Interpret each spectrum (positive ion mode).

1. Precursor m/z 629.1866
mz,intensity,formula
139.0754,5,C8H11O2+
367.0807,12,C20H15O7+
371.0915,7,C23H15O5+
389.1025,47,C23H17O6+
407.1135,19,C23H19O7+
433.1260,6,C25H21O7+ (loss of C6H12O7)
489.1173,8,
507.1290,25,C27H23O10+ (loss of C4H10O4)
533.1436,19,C29H25O10+ (loss of C2H8O4)
551.1550,100,C29H27O11+ (loss of C2H6O3)
611.1749,23,C31H31O13+ (loss of H2O)
What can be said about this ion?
Likely formula C31H32O14 ([M+H]+, ion C31H33O14+). RT = 7.4 min.
Possible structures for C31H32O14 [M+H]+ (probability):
  Vineomycin F, CC(=O)OC1OC2C(C)OC(c3ccc4c(c3O)C(=O)c3ccc(CC(C)(O)CC(=O)O)c(O)c3C4=O)CC2OC1CC(=O)O 0.23
  not listed 0.77

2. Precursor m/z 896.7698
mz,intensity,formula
597.4886,6,C39H65O4+
599.5031,62,C39H67O4+
601.5200,5,C39H69O4+
850.6248,3,
879.7428,34,C57H99O6+ (loss of NH3)
896.7688,100,precursor
What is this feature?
Level 3: TG 54:6 | C57H98O6 | [M+NH4]+. Only the total of carbons and double bonds is known. RT = 12.1 min

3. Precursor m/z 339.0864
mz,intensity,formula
255.0648,6,C15H11O4+ (loss of C4H4O2)
279.0664,6,
293.0817,16,C18H13O4+ (loss of CH2O2)
297.0756,80,C17H13O5+ (loss of C2H2O)
321.0756,100,C19H13O5+ (loss of H2O)
339.0882,12,precursor
Annotation?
Neutral formula C19H14O6 ([M+H]+); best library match Rabelomycin, SMILES CC1(O)CC(=O)c2c(cc(O)c3c2C(=O)c2cccc(O)c2C3=O)C1. Compound class: Phenylpropanoids and polyketides / Angucyclines. RT = 6.2 min

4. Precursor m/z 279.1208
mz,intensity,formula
149.0231,32,C8H5O3+ (loss of C5H15NaO2)
201.0461,19,
204.0763,73,C10H13NaO3+•
248.1008,15,C12H17NaO4+•
279.1201,100,precursor
What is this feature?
Likely formula C13H20O5 ([M+Na]+, ion C13H20NaO5+). RT = 5.5 min.
Possible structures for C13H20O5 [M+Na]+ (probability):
  2-[4-(3-Hydroxypropyl)-2-methoxyphenoxy]-1,3-propanediol, COc1cc(CCCO)ccc1OC(CO)CO 0.29
  not listed 0.71

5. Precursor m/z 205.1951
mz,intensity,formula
107.0855,49,C8H11+ (loss of C7H14)
109.1016,16,C8H13+ (loss of C7H12)
113.9641,4,
121.1013,13,C9H13+ (loss of C6H12)
122.9644,14,
123.1167,100,C9H15+ (loss of C6H10)
135.1167,61,C10H15+ (loss of C5H10)
149.1322,14,C11H17+ (loss of C4H8)
Best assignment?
Composition C15H25+; not identified further. RT = 9.1 min

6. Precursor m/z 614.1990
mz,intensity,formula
470.1501,2,
510.1198,9,C30H17F3N2O3+•
510.1572,8,C28H21FN5O4+ (loss of C5H6F2)
552.1635,7,C31H21F3N5O2+ (loss of C2H6O2)
578.1787,11,C33H23F3N5O2+ (loss of 2 H2O)
596.1240,2,
596.1896,41,C33H25F3N5O3+ (loss of H2O)
614.2013,100,precursor
Annotation?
Best formula C33H26F3N5O4 as [M+H]+; not identified further. RT = 5.5 min

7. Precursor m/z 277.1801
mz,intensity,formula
179.1066,14,C11H15O2+ (loss of C6H10O)
235.1696,100,C15H23O2+ (loss of C2H2O)
277.1799,21,precursor
What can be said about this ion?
Composition C17H25O3+; not identified further. RT = 9.5 min

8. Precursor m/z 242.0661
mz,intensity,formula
101.0591,55,C5H9O2+ (loss of C5H3NO4)
109.0302,6,
110.0598,62,C6H8NO+ (loss of C4H4O5)
111.0441,100,C6H7O2+ (loss of C4H5NO4)
122.0230,75,C6H4NO2+ (loss of C4H8O4)
122.0602,11,C7H8NO+ (loss of C3H4O5)
123.0430,7,C7H7O2+ (loss of C3H5NO4)
124.0383,12,C6H6NO2+ (loss of C4H6O4)
129.0539,19,C6H9O3+ (loss of C4H3NO3)
135.0423,9,
136.0396,37,C7H6NO2+ (loss of C3H6O4)
137.0211,10,
150.0555,16,C8H8NO2+ (loss of C2H4O4)
151.0368,14,
152.0344,8,C7H6NO3+ (loss of C3H6O3)
154.0496,12,C7H8NO3+ (loss of C3H4O3)
168.0291,17,C7H6NO4+ (loss of C3H6O2)
178.0497,90,C9H8NO3+ (loss of CH2O2 + H2O)
179.0342,47,C9H7O4+ (loss of CH5NO2)
196.0603,53,C9H10NO4+ (loss of CH2O2)
206.0460,8,
224.0559,7,C10H10NO5+ (loss of H2O)
Identity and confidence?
Likely formula C10H11NO6 ([M+H]+, ion C10H12NO6+). RT = 8.6 min

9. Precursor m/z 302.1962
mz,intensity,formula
109.0641,9,C7H9O+ (loss of C8H19NO4)
111.0803,16,C7H11O+ (loss of C8H17NO4)
139.0758,8,C8H11O2+ (loss of C7H17NO3)
141.0906,22,C8H13O2+ (loss of C7H15NO3)
151.0751,22,C9H11O2+ (loss of C6H17NO3)
151.1500,8,
167.1069,82,C10H15O2+ (loss of C5H13NO3)
169.0867,78,C9H13O3+ (loss of C6H15NO2)
179.1429,57,C12H19O+ (loss of C3H9NO4)
183.1017,9,C10H15O3+ (loss of C5H13NO2)
197.1523,37,
207.1373,38,C13H19O2+ (loss of C2H9NO3)
211.1329,100,C12H19O3+ (loss of C3H9NO2)
219.8973,4,
225.1489,48,C13H21O3+ (loss of C2H7NO2)
239.1657,12,
253.1442,44,C14H21O4+ (loss of CH7NO)
267.1597,74,C15H23O4+ (loss of H2O + NH3)
Best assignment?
Likely formula C15H24O5 ([M+NH4]+, ion C15H28NO5+). RT = 8.5 min

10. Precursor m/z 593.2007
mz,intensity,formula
111.0431,4,C6H7O2+
335.0909,2,C20H15O5+
379.1176,2,C22H19O6+
389.1044,1,
402.1078,2,C24H18O6+•
419.1125,1,C24H19O7+ (loss of C8H14O4)
421.1313,1,
429.1338,2,C26H21O6+ (loss of C6H12O5)
557.1834,1,
575.1917,10,C32H31O10+ (loss of H2O)
593.2015,100,precursor
Annotation?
Likely formula C32H32O11 ([M+H]+, ion C32H33O11+). RT = 7.2 min.
Possible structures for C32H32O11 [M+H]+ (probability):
  Grincamycin M, COc1cc2c(c3c1CC(C)(O)CC3=O)C(=O)c1ccc(C3CC4OC5CC(=O)C(C)OC5OC4C(C)O3)c(O)c1C2=O 0.20
  not listed 0.80

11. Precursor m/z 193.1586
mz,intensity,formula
103.0538,5,C8H7+ (loss of C5H14O)
105.0696,100,C8H9+ (loss of C5H12O)
107.0856,50,C8H11+ (loss of C5H10O)
109.0648,14,C7H9O+ (loss of C6H12)
109.1016,39,C8H13+ (loss of C5H8O)
117.0697,6,
119.0853,55,C9H11+ (loss of C4H10O)
121.1011,28,C9H13+ (loss of C4H8O)
123.0799,13,C8H11O+ (loss of C5H10)
131.0845,9,C10H11+ (loss of C3H10O)
133.1011,58,C10H13+ (loss of C3H8O)
135.1160,17,C10H15+ (loss of C3H6O)
137.0956,19,C9H13O+ (loss of C4H8)
147.1165,34,C11H15+ (loss of C2H6O)
149.1315,20,C11H17+ (loss of C2H4O)
175.1478,96,C13H19+ (loss of H2O)
193.1593,26,precursor
Annotation?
Composition C13H21O+; not identified further. RT = 6.3 min

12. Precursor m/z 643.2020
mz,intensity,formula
111.0428,24,
379.0800,9,C21H15O7+
403.0853,16,C16H19O12+
411.1079,24,C22H19O8+
429.1165,43,C22H21O9+
439.1025,21,C23H19O9+
453.1184,30,C24H21O9+ (loss of C8H14O5)
471.1281,35,C24H23O10+ (loss of C8H12O4)
497.1428,13,C26H25O10+ (loss of C6H10O4)
513.1169,11,C29H21O9+ (loss of C3H14O5)
515.1553,19,C26H27O11+ (loss of C6H8O3)
549.1377,11,C29H25O11+ (loss of C3H10O3)
557.1434,12,C31H25O10+ (loss of CH10O4)
565.1722,18,C30H29O11+ (loss of C2H6O3)
575.1556,21,C31H27O11+ (loss of CH8O3)
581.1652,16,C30H29O12+ (loss of C2H6O2)
593.1673,29,C31H29O12+ (loss of CH6O2)
597.1967,9,C31H33O12+ (loss of CH2O2)
607.1784,16,C32H31O12+ (loss of 2 H2O)
625.1494,13,
625.1930,94,C32H33O13+ (loss of H2O)
643.2011,100,precursor
What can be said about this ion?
Best ion formula, uncertain: C32H35O14+. RT = 7.3 min

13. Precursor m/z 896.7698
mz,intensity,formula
597.4880,4,C39H65O4+
599.5042,51,C39H67O4+
601.5206,3,C39H69O4+
850.6233,9,
879.7435,33,C57H99O6+ (loss of NH3)
896.7682,100,precursor
Best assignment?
triacylglycerol; TG 54:6; C57H98O6; [M+NH4]+. Sum composition; the individual chains are not resolved. RT = 13.1 min

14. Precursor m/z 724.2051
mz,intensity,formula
111.0439,6,C6H7O2+
492.1109,12,C20H21F3NO10+
516.1121,9,
534.1215,12,C22H23F3NO11+ (loss of C8H14O5)
560.1354,4,
578.1484,9,C24H27F3NO12+ (loss of C6H10O4)
644.1566,7,C28H29F3NO13+ (loss of C2H8O3)
688.1854,6,C30H33F3NO14+ (loss of 2 H2O)
706.1947,100,C30H35F3NO15+ (loss of H2O)
724.2053,90,precursor
What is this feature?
C30H37F3NO16+ fits the precursor and fragments; [M+H]+ of C30H36F3NO16. Structure not assigned. RT = 6.5 min

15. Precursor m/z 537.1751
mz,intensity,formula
111.0436,45,C6H7O2+
129.0548,12,C6H9O3+
195.1004,11,
305.0814,16,C19H13O4+
309.0743,8,C18H13O5+
323.0914,60,C19H15O5+
333.0780,8,
335.0912,21,C20H15O5+
347.0912,86,C21H15O5+ (loss of C8H14O5)
349.1071,9,C21H17O5+ (loss of C8H12O5)
353.1031,14,C20H17O6+ (loss of C9H12O4)
365.1021,84,C21H17O6+ (loss of C8H12O4)
391.1185,46,C23H19O6+ (loss of C6H10O4)
409.1289,13,C23H21O7+ (loss of C6H8O3)
415.1165,7,C25H19O6+ (loss of C4H10O4)
433.1310,10,
457.1277,24,C27H21O7+ (loss of C2H8O3)
475.1386,23,C27H23O8+ (loss of C2H6O2)
493.1474,6,C27H25O9+ (loss of C2H4O)
501.1548,12,C29H25O8+ (loss of 2 H2O)
519.1653,13,C29H27O9+ (loss of H2O)
537.1754,100,precursor
Which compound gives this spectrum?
Composition C29H29O10+; not identified further. RT = 6.9 min

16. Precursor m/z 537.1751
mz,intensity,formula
111.0441,37,C6H7O2+
129.0536,14,C6H9O3+
135.0434,14,C8H7O2+
305.0811,14,C19H13O4+
309.0768,11,C18H13O5+
323.0911,66,C19H15O5+
333.0754,8,C20H13O5+
335.0927,23,
347.0913,100,C21H15O5+ (loss of C8H14O5)
353.1014,12,C20H17O6+ (loss of C9H12O4)
365.1027,99,C21H17O6+ (loss of C8H12O4)
373.1085,9,
375.1221,7,C23H19O5+ (loss of C6H10O5)
391.1181,47,C23H19O6+ (loss of C6H10O4)
409.1276,13,C23H21O7+ (loss of C6H8O3)
433.1293,11,C25H21O7+ (loss of C4H8O3)
439.1191,8,C27H19O6+ (loss of C2H10O4)
457.1277,17,C27H21O7+ (loss of C2H8O3)
475.1394,18,C27H23O8+ (loss of C2H6O2)
493.1489,8,C27H25O9+ (loss of C2H4O)
519.1653,10,C29H27O9+ (loss of H2O)
537.1754,87,precursor
What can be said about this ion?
Composition C29H29O10+; not identified further. RT = 8.8 min

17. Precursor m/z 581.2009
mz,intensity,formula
111.0438,9,C6H7O2+
349.1069,6,C21H17O5+
373.1065,9,C23H17O5+
391.1169,10,C23H19O6+ (loss of C8H14O5)
417.1335,9,C25H21O6+ (loss of C6H12O5)
435.1433,11,C25H23O7+ (loss of C6H10O4)
501.1555,5,C29H25O8+ (loss of C2H8O3)
519.1647,7,C29H27O9+ (loss of C2H6O2)
521.1750,5,
527.1703,5,C31H27O8+ (loss of 3 H2O)
535.1881,9,
545.1805,61,C31H29O9+ (loss of 2 H2O)
563.1904,100,C31H31O10+ (loss of H2O)
581.1959,38,precursor
Identity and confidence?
Best ion formula, uncertain: C31H33O11+. RT = 5.9 min

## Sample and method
Organism: Streptomyces sp. MBT84
MS platform: Shimadzu 9030 QTOF mass spectrometer
This injection: dose: 100 µM; material: agar culture extract; time: 5 days; medium: minimal medium agar with 1% glycerol, 0.5% mannitol, 25 mM TES; treatment: catechol
Dataset: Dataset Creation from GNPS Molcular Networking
